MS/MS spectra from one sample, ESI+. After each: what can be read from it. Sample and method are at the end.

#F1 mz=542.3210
strong (>30%): 104.1069 [C5H14NO+] 146.9817 [C2H5NaO4P+] 483.2476 [C23H41NaO7P+ (C3H9N lost)]
medium (5-30%): 86.0964 [C5H12N+] 337.2736 [C21H37O3+]
weak (<5%): 60.0809 71.0730 81.0699 95.0855 215.1798 439.2216
-> C26H50NNaO7P+; most likely C26H50NO7P as [M+Na]+. No structure assigned. Likely class: Glycerophospholipids. tR 359 s.

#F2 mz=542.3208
strong (>30%): 104.1069 [C5H14NO+] 146.9816 [C2H5NaO4P+] 483.2477 [C23H41NaO7P+ (C3H9N lost)]
medium (5-30%): 86.0965 [C5H12N+] 214.9734 337.2717 [C19H38NaO3+]
weak (<5%): 81.0701 214.9994 304.2662 365.6896 439.2183
-> C26H50NNaO7P+; most likely C26H50NO7P as [M+Na]+. No structure assigned. Likely class: Glycerophospholipids. tR 360 s.

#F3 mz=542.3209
strong (>30%): 104.1070 [C5H14NO+] 146.9814 [C2H5NaO4P+] 483.2477 [C23H41NaO7P+ (C3H9N lost)]
medium (5-30%): 86.0966 [C5H12N+] 214.9845 337.2737 [C21H37O3+]
weak (<5%): 69.0078 140.8494 294.9808 314.1203
-> C26H50NNaO7P+; most likely C26H50NO7P as [M+Na]+. No structure assigned. Likely class: Glycerophospholipids. tR 361 s.

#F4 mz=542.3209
strong (>30%): 104.1069 [C5H14NO+] 146.9816 [C2H5NaO4P+] 214.9902 483.2487 [C23H41NaO7P+ (C3H9N lost)]
medium (5-30%): 86.0963 [C5H12N+] 194.9789 337.2743 [C21H37O3+]
weak (<5%): 122.1133
-> C26H50NNaO7P+; most likely C26H50NO7P as [M+Na]+. No structure assigned. Likely class: Glycerophospholipids. tR 362 s.

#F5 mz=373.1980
strong (>30%): 373.1983 [C20H30NaO5+ (precursor)]
medium (5-30%): 111.0055 [C3H4NaO3+] 135.0415 [C6H8NaO2+] 216.2393 261.1465 [C14H22NaO3+ (C6H8O2 lost)] 279.1560 [C14H24NaO4+ (C6H6O lost)]
weak (<5%): 71.0630 125.0206 [C4H6NaO3+] 242.1637 304.2456 355.2371
-> The ion is C20H30NaO5+. tR 363 s.
Ranked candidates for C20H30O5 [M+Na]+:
CC=CC=CC(=O)OC1C(C)C(C(C)CC(C)=CC)OC(=O)C1(C)O, p=22%
not listed, p=78%

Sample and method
Preparation in this study: LC-accurate mass MS/MS in positive ESI mode with a PFP column; mixtures of compound standards.
Method: positive ESI, PFP column
Material: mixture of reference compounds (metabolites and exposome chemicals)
Run type: standard
Project: 2022 CASMI Contest - Raw Data
Repository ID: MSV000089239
